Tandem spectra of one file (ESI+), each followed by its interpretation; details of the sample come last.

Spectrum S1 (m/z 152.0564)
152.0565:999 (C5H6N5O+ (precursor)), 135.0300:233 (C5H3N4O+ (NH3 lost)),
134.0598:29, 124.0757:22,
110.0348:86 (C4H4N3O+ (CH2N2 lost)), 106.0650:16,
96.0438:12, 79.8683:11
Result: Composition C5H6N5O+; not identified further. (p = 1.00). Eluted at 7.6 min. CE 40.

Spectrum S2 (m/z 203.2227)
129.1384:527 (C7H17N2+ (*CCCCNCCCN)), 112.1119:999,
84.0807:137 (C5H10N+), 72.0808:53 (C4H10N+),
70.0650:54 (C4H8N+), 58.0654:81 (C3H8N+)
Result: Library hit: Spermine; C10H26N4; [M+H]+; C(CN)CNCCCCNCCCN. Compound class: Organic nitrogen compounds / Organonitrogen compounds. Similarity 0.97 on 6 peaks. Eluted at 16.5 min. CE 40.

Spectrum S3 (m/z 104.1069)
104.1068:999 (C5H14NO+ (precursor)), 87.0438:11,
60.0810:162 (C3H10N+ (C2H4O lost)), 58.0653:41 (C3H8N+ (C2H6O lost))
Result: Composition C5H14NO+; not identified further. Likely class: Organonitrogen compounds. May be an in-source fragment. (p = 1.00). Eluted at 10.7 min. CE 40.

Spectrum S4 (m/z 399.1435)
250.0931:389 (C10H12N5O3+ (*CC1OC(n2cnc3c(N)ncnc32)C(O)C1O)), 146.9255:45,
136.0618:999 (C5H6N5+ protonated adenine), 128.9534:149,
102.0549:372 (C4H8NO2+), 97.0284:950 (C5H5O2+),
84.0442:48, 74.0601:66 (C3H8NO+),
69.0333:43, 61.0108:78 (C2H5S+),
56.0497:143 (C3H6N+)
Result: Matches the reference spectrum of S-adenosyl-L-methionine. Formula C15H22N6O5S, ion [M+H]+, structure C[S+](CCC(N)C(=O)[O-])CC1OC(n2cnc3c(N)ncnc32)C(O)C1O. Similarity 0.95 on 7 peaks. Eluted at 15.5 min. CE 40.

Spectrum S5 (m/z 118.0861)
72.0807:999 (C4H10N+ (CH2O2 lost)), 55.0545:99 (C4H7+ (CH5NO2 lost))
Result: Composition C5H12NO2+; not identified further. Likely class: Carboxylic acids and derivatives. (p = 1.00). Eluted at 8.3 min. CE 40.

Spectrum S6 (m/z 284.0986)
152.0565:999 (C5H6N5O+)
Result: Composition C10H14N5O5+; not identified further. (p = 1.00). Eluted at 8.0 min. CE 40.

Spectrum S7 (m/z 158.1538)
158.1539:999 (C9H20NO+ (precursor)), 123.1166:76 (C9H15+ (H2O + NH3 lost)),
116.0707:16, 112.1120:192 (C7H14N+ (C2H6O lost)),
102.0912:56 (C5H12NO+ (C4H8 lost)), 102.0549:20,
86.0963:38 (C5H12N+ (C4H8O lost)), 85.0648:48 (C5H9O+ (C4H11N lost)),
81.0698:16 (C6H9+ (C3H11NO lost)), 70.0651:62 (C4H8N+ (C5H12O lost)),
69.0700:25 (C5H9+ (C4H11NO lost)), 58.0654:312 (C3H8N+),
57.0700:30 (C4H9+), 56.0497:45 (C3H6N+)
Result: C9H20NO+; most likely C9H19NO as [M+H]+. No structure assigned. (p = 0.82). Eluted at 6.8 min. CE 40.
Chance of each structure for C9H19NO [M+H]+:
  4-(tert-butylamino)pentan-2-one, CC(=O)CC(C)NC(C)(C)C: 0.18
  2,2,6,6-Tetramethyl-4-piperidinol, CC1(C)CC(O)CC(C)(C)N1: 0.15
  CCCCNC(C)CC(C)=O (in silico): 0.03
  something else: 0.64

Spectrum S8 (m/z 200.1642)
200.1642:154 (C11H22NO2+ (precursor)), 183.1224:46,
155.1272:127, 154.1588:999 (C10H20N+ (CH2O2 lost)),
154.1243:83, 112.1118:47 (C7H14N+ (C4H8O2 lost)),
98.0963:117 (C6H12N+), 88.0393:59 (C3H6NO2+),
86.0963:791 (C5H12N+), 85.0885:46,
71.0855:108 (C5H11+), 69.0699:267 (C5H9+)
Result: Composition C11H22NO2+; not identified further. Likely class: Carboxylic acids and derivatives. (p = 1.00). Eluted at 8.0 min. CE 40.

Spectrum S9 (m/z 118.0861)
72.0807:999 (C4H10N+ (CH2O2 lost)), 55.0545:112 (C4H7+ (CH5NO2 lost))
Result: Composition C5H12NO2+; not identified further. Likely class: Carboxylic acids and derivatives. (p = 1.00). Eluted at 9.8 min. CE 40.

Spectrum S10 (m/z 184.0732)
184.0733:765 (C5H15NO4P+ (precursor)), 124.9997:834 (C2H6O4P+ (C3H9N lost)),
98.9842:63 (H4O4P+ (C5H11N lost)), 86.0964:999 (C5H12N+ (H3PO4 lost)),
60.0810:189 (C3H10N+)
Result: Composition C5H15NO4P+; not identified further. (p = 1.00). Eluted at 15.4 min. CE 40.

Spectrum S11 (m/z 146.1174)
146.1186:109 (C7H16NO2+ (precursor)), 100.1119:44 (C6H14N+ (CH2O2 lost)),
87.0440:999 (C4H7O2+ (C3H9N lost)), 72.0807:121 (C4H10N+ (C3H6O2 lost)),
60.0810:46 (C3H10N+ (C4H6O2 lost)), 57.0337:109 (C3H5O+ (C4H11NO lost))
Result: Composition C7H16NO2+; not identified further. (p = 1.00). Eluted at 6.5 min. CE 40.

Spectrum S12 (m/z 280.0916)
221.0183:999 (C5H11NaO6P+ (*CCOP(=O)([O-])OCC(O)CO)), 104.1069:898 (C5H14NO+ choline),
86.0964:285 (C5H12N+)
Result: Glycero-3-phosphocholine, C8H20NO6P, [M+Na]+, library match (level 2). SMILES C[N+](C)(C)CCOP(=O)([O-])OCC(O)CO. Eluted at 10.7 min. CE 40.

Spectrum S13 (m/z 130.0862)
130.0862:474 (C6H12NO2+ (precursor)), 84.0807:999 (C5H10N+ (CH2O2 lost)),
84.0443:197 (C4H6NO+ (C2H6O lost)), 70.0650:62 (C4H8N+ (C2H4O2 lost))
Result: Composition C6H12NO2+; not identified further. Likely class: Carboxylic acids and derivatives. (p = 1.00). Eluted at 7.0 min. CE 40.

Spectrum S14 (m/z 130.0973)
130.0973:118 (C5H12N3O+ (precursor)), 112.0868:246 (C5H10N3+ (H2O lost)),
84.0807:162, 84.0444:55 (C4H6NO+ (CH6N2 lost)),
71.0492:88 (C4H7O+ (CH5N3 lost)), 70.0651:999 (C4H8N+ (CH4N2O lost)),
60.0558:62
Result: Composition C5H12N3O+; not identified further. (p = 1.00). Eluted at 7.2 min. CE 40.

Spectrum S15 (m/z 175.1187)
175.1190:235 (C6H15N4O2+ (precursor)), 158.0925:95 (C6H12N3O2+ (NH3 lost)),
130.0976:197 (C5H12N3O+ (CH3NO lost)), 116.0705:456 (C5H10NO2+ (*CCCC(N)C(=O)O)),
112.0869:65 (C5H10N3+ (CH5NO2 lost)), 72.0808:46 (C4H10N+),
70.0652:999 (C4H8N+), 60.0559:446
Result: Level 2: Arginine | C6H14N4O2 | [M+H]+ | N=C(N)NCCCC(N)C(=O)O. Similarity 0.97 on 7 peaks. Eluted at 16.6 min. CE 40.

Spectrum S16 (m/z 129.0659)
129.0657:332 (C5H9N2O2+ (precursor)), 83.0603:999 (C4H7N2+ (CH2O2 lost))
Result: Composition C5H9N2O2+; not identified further. (p = 1.00). Eluted at 8.0 min. CE 40.
Chance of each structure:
  Glutamine, NC(=O)CCC(N)C(=O)O as [M+H-H2O]+: 0.30
  2-Amino-4-cyanobutanoic acid, N#CCCC(N)C(=O)O as [M+H]+: 0.17
  5-amino-3,4-dihydro-2H-pyrrole-2-carboxylic acid, NC1=NC(C(=O)O)CC1 as [M+H]+: 0.06
  something else: 0.47

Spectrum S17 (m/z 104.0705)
89.0507:148, 89.0419:224,
88.0758:47, 88.0577:59,
88.0392:98 (C3H6NO2+ (CH4 lost)), 79.0543:60,
63.0067:82, 62.0512:299,
61.0108:46, 60.0446:999 (C2H6NO+ (C2H4O lost)),
59.0686:83, 59.0597:249,
58.0654:78 (C3H8N+ (CH2O2 lost))
Result: Composition C4H10NO2+; not identified further. (p = 0.99). Eluted at 7.8 min. CE 40.

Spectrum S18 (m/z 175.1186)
175.1189:236 (C6H15N4O2+ (precursor)), 158.0922:126 (C6H12N3O2+ (NH3 lost)),
130.0973:185 (C5H12N3O+ (CH3NO lost)), 116.0705:386 (C5H10NO2+ (*CCCC(N)C(=O)O)),
112.0869:51 (C5H10N3+ (CH5NO2 lost)), 70.0652:999 (C4H8N+),
60.0559:463
Result: C6H14N4O2, seen as [M+H]+. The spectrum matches Arginine, C(CCNC(=N)N)C(N)C(=O)O (MSI level 2). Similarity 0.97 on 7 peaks. Eluted at 17.2 min. CE 40.

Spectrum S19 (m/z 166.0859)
120.0807:999 (C8H10N+ phenylalanine immonium), 103.0541:57 (C8H7+ (CH5NO2 lost))
Result: [M+H]+ of C9H11NO2: Phenylalanine, NC(Cc1ccccc1)C(=O)O. Likely class: Carboxylic acids and derivatives. (p = 0.94). Eluted at 7.5 min. CE 40.
Chance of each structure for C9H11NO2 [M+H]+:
  Phenylalanine, NC(Cc1ccccc1)C(=O)O: 0.94
  something else: 0.06

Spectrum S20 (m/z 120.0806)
120.0807:999 (C8H10N+ (precursor)), 115.0369:15,
103.0542:195 (C8H7+ (NH3 lost)), 93.0698:79 (C7H9+ (HCN lost)),
91.0543:17 (C7H7+ (CH3N lost))
Result: Composition C8H10N+; not identified further. May be an in-source fragment. (p = 1.00). Eluted at 7.5 min. CE 40.

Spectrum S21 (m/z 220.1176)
202.1071:175 (C9H16NO4+ (H2O lost)), 184.0967:145 (C9H14NO3+ (2 H2O lost)),
142.0862:124 (C7H12NO2+ (C2H6O3 lost)), 124.0756:234 (C7H10NO+ (C2H8O4 lost)),
116.0341:129 (C4H6NO3+ (*C(=O)NCCC(=O)O)), 103.0753:109 (C5H11O2+ (*C(O)C(C)(C)CO)),
98.0236:245 (C4H4NO2+), 95.0490:83 (C6H7O+),
90.0549:999 (C3H8NO2+), 85.0647:144 (C5H9O+),
72.0444:188 (C3H6NO+), 69.0699:62 (C5H9+),
59.0494:58 (C3H7O+), 57.0701:61 (C4H9+)
Result: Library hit: pantothenic acid; C9H17NO5; [M+H]+; CC(C)(CO)C(O)C(=O)NCCC(=O)O. Class: Organooxygen compounds. Eluted at 7.9 min. CE 40.

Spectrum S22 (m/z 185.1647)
185.1634:670 (C10H21N2O+ (precursor)), 168.1382:182 (C10H18NO+ (NH3 lost)),
140.1071:57 (C8H14NO+ (C2H7N lost)), 129.1109:61,
123.1166:789 (C9H15+ (CH6N2O lost)), 112.0755:999 (C6H10NO+ (C4H11N lost)),
94.0646:43 (C6H8N+ (C4H13NO lost)), 84.0803:51 (C5H10N+),
81.0694:51 (C6H9+), 58.0653:246 (C3H8N+)
Result: Composition C10H21N2O+; not identified further. (p = 1.00). Eluted at 6.9 min. CE 40.

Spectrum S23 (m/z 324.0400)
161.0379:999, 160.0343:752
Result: Unknown. Eluted at 9.0 min. CE 40.

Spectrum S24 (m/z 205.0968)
188.0702:367 (C11H10NO2+ (NH3 lost)), 170.0596:76 (C11H8NO+ (H2O + NH3 lost)),
159.0912:106 (C10H11N2+ tryptophan immonium), 146.0598:999 (C9H8NO+ (C2H5NO lost)),
144.0807:189 (C10H10N+ (CH3NO2 lost)), 132.0808:51 (C9H10N+ (*Cc1c[nH]c2ccccc12)),
118.0649:142 (C8H8N+ (*c1c[nH]c2ccccc12))
Result: Neutral formula C11H12N2O2 ([M+H]+); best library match Tryptophan, SMILES c12ccccc1[nH]cc2CC(N)C(=O)O. Compound class: Organoheterocyclic compounds > Indoles and derivatives. Eluted at 7.3 min. CE 40.

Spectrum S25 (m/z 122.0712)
122.0711:999 (C6H8N3+ (precursor)), 105.0698:48,
81.0446:688 (C4H5N2+ (C2H3N lost)), 80.0493:99 (C5H6N+ (CH2N2 lost)),
54.0339:28 (C3H4N+ (C3H4N2 lost))
Result: Composition C6H8N3+; not identified further. (p = 1.00). Eluted at 8.0 min. CE 40.

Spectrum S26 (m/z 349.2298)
175.1187:999 (C6H15N4O2+), 158.0922:105 (C6H12N3O2+),
130.0974:70 (C5H12N3O+), 116.0704:205 (C5H10NO2+),
70.0650:117 (C4H8N+), 60.0558:206
Result: Composition C12H29N8O4+; not identified further. Likely class: Carboxylic acids and derivatives. (p = 0.99). Eluted at 16.6 min. CE 40.

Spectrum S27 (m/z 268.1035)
152.0565:999 (C5H6N5O+ protonated guanine), 136.0616:109,
135.0296:40 (C5H3N4O+)
Result: 2'-Deoxyguanosine, C10H13N5O4, [M+H]+, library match (level 2). SMILES Nc1nc2c(ncn2C2CC(O)C(CO)O2)c(=O)[nH]1. Compound class: Nucleosides, nucleotides, and analogues > Purine nucleosides. Eluted at 7.2 min. CE 40.

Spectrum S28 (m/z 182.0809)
165.0544:152 (C9H9O3+ (NH3 lost)), 147.0438:184 (C9H7O2+ (H2O + NH3 lost)),
136.0756:999 (C8H10NO+ (CH2O2 lost)), 123.0439:514 (C7H7O2+ (C2H5NO lost)),
119.0491:319 (C8H7O+ (CH5NO2 lost)), 91.0541:142 (C7H7+ (C2H5NO3 lost))
Result: Putatively Tyrosine (C9H11NO3, [M+H]+): NC(Cc1ccc(O)cc1)C(=O)O. Eluted at 8.3 min. CE 40.

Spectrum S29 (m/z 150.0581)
150.0585:41 (C5H12NO2S+ (precursor)), 133.0316:524 (C5H9O2S+ (NH3 lost)),
104.0527:863 (C4H10NS+ (CH2O2 lost)), 102.0549:292 (C4H8NO2+ (CH4S lost)),
87.0262:144 (C4H7S+ (CH5NO2 lost)), 74.0600:69 (C3H8NO+ (C2H4OS lost)),
74.0236:77 (C2H4NO2+ (C3H8S lost)), 61.0109:479 (C2H5S+ (C3H7NO2 lost)),
56.0498:999 (C3H6N+ (C2H6O2S lost))
Result: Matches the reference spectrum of Methionine. Formula C5H11NO2S, ion [M+H]+, structure C(=O)(O)C(N)CCSC. Eluted at 8.0 min. CE 40.

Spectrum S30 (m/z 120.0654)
120.0653:73 (C4H10NO3+ (precursor)), 102.0549:210 (C4H8NO2+ (H2O lost)),
84.0443:76 (C4H6NO+ (2 H2O lost)), 74.0600:999 (C3H8NO+ (CH2O2 lost)),
62.9819:41, 57.0337:42 (C3H5O+ (CH5NO2 lost)),
56.0498:489 (C3H6N+ (CH2O2 + H2O lost))
Result: C4H10NO3+; most likely C4H9NO3 as [M+H]+. No structure assigned. Likely class: Carboxylic acids and derivatives. (p = 1.00). Eluted at 9.9 min. CE 40.
Chance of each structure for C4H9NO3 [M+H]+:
  threonine, CC(O)C(N)C(=O)O: 0.16
  something else: 0.84

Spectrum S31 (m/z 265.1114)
144.0476:237 (C6H10NOS+), 122.0711:999 (C6H8N3+),
81.0447:83 (C4H5N2+)
Result: Composition C12H17N4OS+; not identified further. Likely class: Diazines. (p = 1.00). Eluted at 8.1 min. CE 40.

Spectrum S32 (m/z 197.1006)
191.1869:142, 180.0746:478 (C6H11N3NaO2+ (NH3 lost)),
179.0900:999 (C6H12N4NaO+ (H2O lost)), 173.9693:134,
162.0637:434, 138.0521:947 (C5H9NNaO2+ (CH5N3 lost)),
137.0683:771 (C5H10N2NaO+ (CH4N2O lost)), 134.1097:158,
79.8838:145
Result: C6H14N4O2, seen as [M+Na]+. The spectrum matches Arginine, N=C(N)NCCCC(N)C(=O)O (MSI level 2). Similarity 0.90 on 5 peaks. Eluted at 16.5 min. CE 40.

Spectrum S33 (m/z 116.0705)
116.0705:283 (C5H10NO2+ (precursor)), 70.0651:999 (C4H8N+ (CH2O2 lost))
Result: Composition C5H10NO2+; not identified further. May be an in-source fragment. (p = 0.98). Eluted at 16.5 min. CE 40.

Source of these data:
Source: Mus musculus
MS platform: Thermo Q Exactive Orbitrap
Preparation in this study: Organoids washed in PBS, flash-frozen; extracted with 80% methanol and freeze-thaw, speedvac dried, resuspended in 80% acetonitrile; HILIC (XBridge BEH Amide) Q Exactive Orbitrap, polarity switching, m/z 60-900, data-dependent MS2.
Material: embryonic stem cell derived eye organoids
Treatment: none (no isotopic labeling)
Genotype: wild type
Strain: Rx-GFP knock-in EB5 embryonic stem cell line
Extract: 80% methanol
Data set: Natural abundance of isotopic metabolite detection in mouse eye orgnaoids.
Accession: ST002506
